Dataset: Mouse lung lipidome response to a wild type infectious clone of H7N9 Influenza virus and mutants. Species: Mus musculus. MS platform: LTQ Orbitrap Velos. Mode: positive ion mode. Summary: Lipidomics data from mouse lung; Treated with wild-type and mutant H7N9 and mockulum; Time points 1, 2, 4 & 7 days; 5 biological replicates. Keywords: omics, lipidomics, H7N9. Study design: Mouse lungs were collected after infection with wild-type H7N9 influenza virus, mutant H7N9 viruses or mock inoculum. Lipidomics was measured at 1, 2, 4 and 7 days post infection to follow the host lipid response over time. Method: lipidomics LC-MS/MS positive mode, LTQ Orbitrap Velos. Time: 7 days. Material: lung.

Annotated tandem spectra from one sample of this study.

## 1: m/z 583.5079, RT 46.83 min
91.0544 19 C7H7+
93.0701 32 C7H9+
95.0856 40 C7H11+
97.0649 17 C6H9O+
97.1012 14 C7H13+
105.0702 20 C8H9+
107.0855 25 C8H11+
109.1014 26 C8H13+
117.0698 11 C9H9+
119.0855 28 C9H11+
121.1012 38 C9H13+
123.1170 15 C9H15+
131.0854 17 C10H11+
133.1014 14 C10H13+
135.1167 17 C10H15+
237.0787 34
238.0802 16
279.2681 100 C19H35O+
285.2209 22 C20H29O+
509.4677 12
565.4954 16
583.5076 90 precursor
Result: Best ion formula, uncertain: C39H67O3+.

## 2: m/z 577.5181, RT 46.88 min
93.0700 5 C7H9+
95.0857 60 C7H11+
97.1013 26 C7H13+
107.0858 5 C8H11+
109.1013 40 C8H13+
111.1169 10 C8H15+
113.0958 2 C7H13O+
121.1013 15 C9H13+
123.1169 20 C9H15+
125.1326 3 C9H17+
135.1169 15 C10H15+
137.1325 10 C10H17+
149.1326 10 C11H17+
151.1482 7 C11H19+
163.1483 4 C12H19+
165.1638 5 C12H21+
177.1639 2
221.2259 3 C16H29+
239.2370 13 C16H31O+
247.2420 8 C18H31+
265.2528 21 C18H33O+
577.5186 100 precursor
Result: Composition C37H69O4+; not identified further. Likely class: Glycerolipids.

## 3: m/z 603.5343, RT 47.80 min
93.0700 12 C7H9+
95.0856 58 C7H11+
97.1013 24 C7H13+
107.0856 12 C8H11+
109.1013 41 C8H13+
111.1169 13 C8H15+
121.1012 26 C9H13+
123.1168 21 C9H15+
133.1011 5 C10H13+
135.1169 28 C10H15+
137.1325 9 C10H17+
147.1165 3 C11H15+
149.1324 15 C11H17+
151.1480 7 C11H19+
153.1276 4 C10H17O+
161.1329 3 C12H17+
163.1479 8 C12H19+
165.1636 4 C12H21+
247.2420 10 C18H31+
263.2366 7 C18H31O+
265.2525 24 C18H33O+
603.5335 100 precursor
Result: Likely formula C39H72O5 ([M+H-H2O]+, ion C39H71O4+). Likely class: Glycerolipids.

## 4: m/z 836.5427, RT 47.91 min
91.0544 13 C7H7+
93.0700 11 C7H9+
95.0856 21 C7H11+
97.1013 8 C7H13+
105.0700 12 C8H9+
107.0856 7 C8H11+
109.1012 14 C8H13+
117.0700 11 C9H9+
119.0855 13 C9H11+
121.1013 7 C9H13+
123.1169 7 C9H15+
131.0855 17 C10H11+
133.1013 9 C10H13+
145.1011 11 C11H13+
157.1009 6 C12H13+
159.1168 6 C12H15+
184.0732 32
267.2682 6 C18H35O+
341.3050 23 C21H41O3+
354.3000 5 C21H40NO3+
385.2737 7 C25H37O3+
651.5345 100
Result: PS 40:6, C46H78NO10P, [M+H]+; phosphatidylserine by its class-specific fragments.

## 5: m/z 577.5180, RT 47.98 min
93.0700 6 C7H9+
95.0856 56 C7H11+
97.1012 25 C7H13+
107.0856 6 C8H11+
109.1012 37 C8H13+
111.0804 2
111.1168 12 C8H15+
121.1012 21 C9H13+
123.1168 18 C9H15+
125.1325 3 C9H17+
135.1168 22 C10H15+
137.1324 8 C10H17+
149.1324 11 C11H17+
151.1480 5 C11H19+
153.1273 3 C10H17O+
163.1479 3 C12H19+
165.1635 5 C12H21+
221.2259 3 C16H29+
239.2369 13 C16H31O+
247.2417 9 C18H31+
265.2524 22 C18H33O+
577.5181 100 precursor
Result: Composition C37H69O4+; not identified further. Likely class: Glycerolipids.

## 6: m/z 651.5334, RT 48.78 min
91.0543 82 C7H7+
93.0699 59 C7H9+
95.0856 100 C7H11+
97.1012 32 C7H13+
105.0699 58 C8H9+
107.0856 29 C8H11+
109.1012 66 C8H13+
111.1168 18 C8H15+
117.0699 53 C9H9+
119.0855 62 C9H11+
121.1012 22 C9H13+
123.1168 32 C9H15+
129.0699 23 C10H9+
131.0854 65 C10H11+
133.1011 30 C10H13+
143.0854 20 C11H11+
145.1010 44 C11H13+
157.1012 17 C12H13+
159.1168 27 C12H15+
184.0730 26 C9H12O4+•
341.3045 21 C21H41O3+
651.5338 93 precursor
Result: Likely formula C43H72O5 ([M+H-H2O]+, ion C43H71O4+). Likely class: Glycerolipids.

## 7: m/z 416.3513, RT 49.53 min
95.0856 1 C7H11+
99.0806 3 C6H11O+
109.1013 3 C8H13+
133.1012 3 C10H13+
135.1166 1 C10H15+
147.1169 2 C11H15+
149.1328 2 C11H17+
159.1167 2 C12H15+
213.1638 3 C16H21+
253.1953 4
255.2108 2 C19H27+ (loss of C8H19NO2)
271.2056 10 C19H27O+ (loss of C8H19NO)
283.2416 4 C21H31+ (loss of C6H15NO2)
326.9650 2
327.9661 7
344.9760 7
345.9763 24
363.3046 4 C27H39+ (loss of 2 H2O + NH3)
381.3148 9 C27H41O+ (loss of H2O + NH3)
398.3419 30 C27H44NO+ (loss of H2O)
399.3252 30 C27H43O2+ (loss of NH3)
416.3526 100 precursor
Result: Composition C27H46NO2+; not identified further. Likely class: Steroids and steroid derivatives.
Possible structures for C27H45NO2 [M+H]+ (probability): CC(CN)CCC1OC2CC3C4CCC5CC(=O)CCC5(C)C4CCC3(C)C2C1C, p=33%; CC(CN)CCC(=O)C(C)C1CCC2C3CC=C4CC(O)CCC4(C)C3CCC12C, p=12%; CC(CO)CCC1OC2CC3C4CC=C5CC(N)CCC5(C)C4CCC3(C)C2C1C, p=5%; other, p=50%

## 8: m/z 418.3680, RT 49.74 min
100.1120 3 C6H14N+
109.1008 3 C8H13+
111.1167 3 C8H15+
121.1016 2
133.1013 5 C10H13+
147.1165 3 C11H15+
151.1114 4 C10H15O+
157.1010 2
159.1166 4 C12H15+
173.1341 2
213.1631 3 C16H21+
239.1781 3
253.1950 4
255.2106 6
271.2063 10
283.2419 3
365.3201 22 C27H41+ (loss of 2 H2O + NH3)
382.3449 4
383.3306 25 C27H43O+ (loss of H2O + NH3)
400.3573 66 C27H46NO+ (loss of H2O)
401.3351 2
418.3675 100 precursor
Result: Composition C27H48NO2+; not identified further. Likely class: Steroids and steroid derivatives.

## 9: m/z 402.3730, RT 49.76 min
95.0856 4 C7H11+
109.1014 3 C8H13+
123.1171 3 C9H15+
133.1013 8 C10H13+
135.1166 3 C10H15+
145.1013 4 C11H13+
147.1170 7 C11H15+
149.1324 2 C11H17+
151.1118 4 C10H15O+
159.1168 7 C12H15+
161.1326 4 C12H17+
173.1327 2 C13H17+
187.1482 2 C14H19+
213.1634 4 C16H21+ (loss of C11H27NO)
215.1793 4 C16H23+ (loss of C11H25NO)
233.2257 2 C17H29+ (loss of C10H19NO)
241.1947 3
255.2110 6
367.3362 30 C27H43+ (loss of H2O + NH3)
384.3328 3
385.3475 7 C27H45O+ (loss of NH3)
402.3739 100 precursor
Result: Composition C27H48NO+; not identified further. Likely class: Steroids and steroid derivatives.

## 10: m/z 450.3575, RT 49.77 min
93.0697 4 C7H9+
95.0857 5 C7H11+
123.0808 5 C8H11O+
153.8849 4
159.1178 5 C12H15+
184.0730 14 C9H12O4+•
199.1465 4
376.2768 4
379.3037 4
396.3243 4
397.3104 9 C27H41O2+ (loss of 2 H2O + NH3)
414.3379 14 C27H44NO2+ (loss of 2 H2O)
416.3532 6
432.3471 55 C27H46NO3+ (loss of H2O)
450.3580 100 precursor
Result: Composition C27H48NO4+; not identified further. Likely class: Steroids and steroid derivatives.

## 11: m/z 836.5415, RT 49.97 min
91.0544 8 C7H7+
93.0700 9 C7H9+
95.0857 13 C7H11+
97.1013 5 C7H13+
105.0699 7 C8H9+
107.0857 5 C8H11+
109.1013 10 C8H13+
117.0699 7 C9H9+
119.0855 9 C9H11+
121.1012 4 C9H13+
123.1168 6 C9H15+
131.0855 10 C10H11+
133.1012 6 C10H13+
145.1011 7 C11H13+
159.1168 6 C12H15+
184.0732 54
207.9979 13
267.2685 5 C18H35O+
341.3048 20 C21H41O3+
354.3003 5 C21H40NO3+
385.2743 6 C25H37O3+
651.5342 100
Result: phosphatidylserine; PS 40:6; C46H78NO10P; [M+H]+. Only the total of carbons and double bonds is known.

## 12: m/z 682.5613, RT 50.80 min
184.0733 2
252.2686 11 C17H34N+
256.2636 3
264.2687 100 C18H34N+
266.2842 1
282.2794 11 C18H36NO+
490.4984 2
502.4980 3
504.5137 5 C34H66NO+ (loss of C6H10O6)
520.5091 3
682.5609 1 precursor
Result: Composition C40H76NO7+; not identified further. Likely class: Sphingolipids.

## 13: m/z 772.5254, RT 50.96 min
91.0544 9 C7H7+
93.0700 11 C7H9+
95.0856 7 C7H11+
105.0699 8 C8H9+
107.0856 7 C8H11+
109.1013 4 C8H13+
117.0699 5 C9H9+
119.0855 9 C9H11+
121.1012 5 C9H13+
129.0698 3
131.0855 8 C10H11+
133.1012 7 C10H13+
135.1167 3
143.0857 3
145.1011 6 C11H13+
147.1166 4 C11H15+
159.1166 4
184.0732 49 C5H15NO4P+
185.0769 7
290.2844 14 C20H36N+
385.2738 100 C25H37O3+
388.2611 26 C20H39NO4P+
Result: Composition C45H75NO7P+; not identified further. Likely class: Glycerophospholipids.

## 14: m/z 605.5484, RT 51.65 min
93.0701 9 C7H9+
95.0858 72 C7H11+
97.1014 39 C7H13+
107.0858 8 C8H11+
109.1014 51 C8H13+
111.1170 21 C8H15+
121.1013 30 C9H13+
123.1170 28 C9H15+
125.1327 4 C9H17+
135.1170 27 C10H15+
137.1327 11 C10H17+
149.1326 14 C11H17+
151.1484 7 C11H19+
153.1279 4 C10H17O+
163.1482 5 C12H19+
165.1642 5 C12H21+
184.0735 8 C9H12O4+•
247.2424 9 C18H31+
249.2570 3 C18H33+
265.2528 23 C18H33O+
267.2686 9 C18H35O+
605.5504 100 precursor
Result: Likely formula C39H74O5 ([M+H-H2O]+, ion C39H73O4+). Likely class: Glycerolipids.

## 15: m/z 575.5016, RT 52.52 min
93.0700 10 C7H9+
95.0857 64 C7H11+
97.1013 15 C7H13+
107.0856 10 C8H11+
109.1013 43 C8H13+
111.1168 5 C8H15+
119.0855 6 C9H11+
121.1013 14 C9H13+
123.1168 28 C9H15+
133.1012 10 C10H13+
135.1169 13 C10H15+
137.1325 14 C10H17+
147.1168 7 C11H15+
149.1325 8 C11H17+
151.1480 5 C11H19+
161.1323 8 C12H17+
163.1481 6 C12H19+
175.1481 6 C13H19+
239.2368 14 C16H31O+
245.2261 5 C18H29+
263.2370 15 C18H31O+
575.5031 100 precursor
Result: Likely formula C37H68O5 ([M+H-H2O]+, ion C37H67O4+). Likely class: Glycerolipids.

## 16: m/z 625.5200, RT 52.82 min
91.0544 19 C7H7+
93.0700 18 C7H9+
95.0857 35 C7H11+
97.1013 14 C7H13+
105.0700 18 C8H9+
107.0856 13 C8H11+
109.1013 20 C8H13+
117.0700 9 C9H9+
119.0855 24 C9H11+
121.1013 23 C9H13+
123.1168 9 C9H15+
131.0856 12 C10H11+
133.1011 17 C10H13+
135.1168 20 C10H15+
145.1012 8 C11H13+
147.1167 8 C11H15+
149.1325 10 C11H17+
203.1791 19 C15H23+
265.2524 18 C18H33O+
339.2895 100 C21H39O3+
393.2998 9 C24H41O4+
625.5179 76 precursor
Result: Likely formula C41H70O5 ([M+H-H2O]+, ion C41H69O4+). Likely class: Glycerolipids.

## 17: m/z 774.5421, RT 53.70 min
91.0544 9 C7H7+
93.0700 10 C7H9+
95.0857 7 C7H11+
105.0700 7 C8H9+
107.0857 6 C8H11+
109.1013 3 C8H13+
117.0700 5 C9H9+
119.0856 9 C9H11+
121.1013 5 C9H13+
129.0699 3 C10H9+
131.0856 8 C10H11+
133.1012 7 C10H13+
135.1169 3 C10H15+
143.0856 3 C11H11+
145.1013 6 C11H13+
147.1169 4 C11H15+
159.1169 3 C12H15+
173.1326 3 C13H17+
184.0733 15 C5H15NO4P+
292.3001 17 C20H38N+
385.2740 100 C25H37O3+
390.2769 28 C20H41NO4P+
Result: [M+H]+ of PE O-40:8, C45H76NO7P; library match, given at the level the spectrum supports. (ether phosphatidylethanolamine)

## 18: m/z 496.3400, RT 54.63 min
104.1072 33 C5H14NO+
184.0733 100 C5H15NO4P+
258.1100 1
313.2743 2
478.3292 8 C24H49NO6P+ (loss of H2O)
496.3396 28 precursor
Result: LPC 16:0, C24H50NO7P, [M+H]+; lysophosphatidylcholine by its class-specific fragments. Branching and the place of the chain on the backbone are not determined.

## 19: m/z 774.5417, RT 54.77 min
91.0545 14 C7H7+
93.0701 15 C7H9+
95.0858 11 C7H11+
105.0702 11 C8H9+
107.0857 9 C8H11+
109.1014 5 C8H13+
117.0700 7 C9H9+
119.0857 13 C9H11+
121.1013 8 C9H13+
131.0857 11 C10H11+
133.1013 9 C10H13+
143.0856 4
145.1014 8 C11H13+
147.1172 5 C11H15+
157.1013 4
159.1171 6 C12H15+
184.0734 76 C5H15NO4P+
185.0772 9
198.0890 12 C6H17NO4P+
292.3003 28 C20H38N+
385.2744 100 C25H37O3+
390.2773 29 C20H41NO4P+
Result: Composition C45H77NO7P+; not identified further. Likely class: Glycerophospholipids.

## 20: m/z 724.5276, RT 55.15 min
91.0544 16 C7H7+
93.0700 14 C7H9+
95.0857 16 C7H11+
105.0701 13 C8H9+
107.0857 12 C8H11+
109.1014 8 C8H13+
117.0700 9 C9H9+
119.0857 25 C9H11+
121.1013 15 C9H13+
129.0548 18 C6H9O3+
131.0856 13 C10H11+
133.1013 19 C10H13+
135.1170 7 C10H15+
146.9818 9
147.1168 11 C11H15+
157.1012 9 C12H13+
171.1167 8 C13H15+
203.1794 26 C15H23+
266.2844 41 C18H36N+
269.2263 11 C20H29+
361.2740 100 C23H37O3+
364.2613 50 C18H39NO4P+
Result: Composition C41H75NO7P+; not identified further. Likely class: Glycerophospholipids.

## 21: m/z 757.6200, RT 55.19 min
124.9997 1
146.9818 18
184.0732 100 C5H15NO4P+
551.5029 1
552.5063 7
573.4861 3
574.4879 13
697.4742 1
698.4803 10
Result: [M+H]+ of SM 38:2;O2, C43H85N2O6P.

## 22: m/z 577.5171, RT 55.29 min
93.0700 6 C7H9+
95.0857 55 C7H11+
97.1014 24 C7H13+
107.0857 6 C8H11+
109.1014 35 C8H13+
111.1170 13 C8H15+
121.1013 22 C9H13+
123.1169 18 C9H15+
125.1325 3 C9H17+
135.1169 20 C10H15+
137.1326 9 C10H17+
149.1326 10 C11H17+
151.1481 5 C11H19+
153.1277 3 C10H17O+
163.1479 4 C12H19+
165.1638 4 C12H21+
177.1634 2
221.2263 3 C16H29+
239.2370 14 C16H31O+
247.2420 10 C18H31+
265.2527 22 C18H33O+
577.5187 100 precursor
Result: Composition C37H69O4+; not identified further. Likely class: Glycerolipids.

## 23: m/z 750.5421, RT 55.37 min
91.0545 21 C7H7+
93.0701 21 C7H9+
95.0858 23 C7H11+
105.0701 18 C8H9+
107.0858 19 C8H11+
109.1014 13 C8H13+
117.0701 12 C9H9+
119.0857 30 C9H11+
121.1013 21 C9H13+
129.0548 17 C6H9O3+
131.0857 16 C10H11+
133.1014 22 C10H13+
147.1170 12 C11H15+
184.0734 69 C5H15NO4P+
203.1795 23 C15H23+
266.2845 17 C18H36N+
269.2266 10 C20H29+
292.3005 31 C20H38N+
361.2742 95 C23H37O3+
364.2614 23 C18H39NO4P+
387.2898 100 C25H39O3+
390.2772 48 C20H41NO4P+
Result: Composition C43H77NO7P+; not identified further. Likely class: Glycerophospholipids.

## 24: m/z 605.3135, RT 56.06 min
121.1012 5
159.0804 12 C11H11O+
193.0412 8
213.1637 12 C16H21+
215.1430 28 C15H19O+
223.0518 27 C11H12O3P+
225.0674 4
241.0624 9
243.1742 11 C17H23O+
271.2058 59 C19H27O+
279.1145 100 C15H20O3P+
281.1301 3
297.1252 16
335.1769 46 C19H28O3P+
343.0858 9
361.0965 7
399.1490 4
417.1590 4
437.1278 4
493.1906 6
549.2528 4
605.3155 49 precursor
Result: Putatively Bis (2,4-di-tert-butylphenyl) pentaerythritol diphosphite (C33H50O6P2, [M+H]+): CC(C)(C)c1ccc(OP2OCC3(CO2)COP(Oc2ccc(C(C)(C)C)cc2C(C)(C)C)OC3)c(C(C)(C)C)c1

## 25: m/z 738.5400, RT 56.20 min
91.0541 3
93.0699 3
95.0856 4
105.0699 3
107.0854 3
117.0701 3
118.0498 4
119.0855 6 C9H11+
121.1009 4
129.0545 5 C6H9O3+
131.0860 3
133.1009 3
157.1005 3
184.0732 100 C5H15NO4P+
185.0770 39
186.0777 50
187.0814 9
203.1789 9 C15H23+
269.2262 4
280.2998 12 C19H38N+
361.2738 70 C23H37O3+
378.2771 23 C19H41NO4P+
Result: Lipid: PC O-34:5 (C42H76NO7P, [M+H]+).
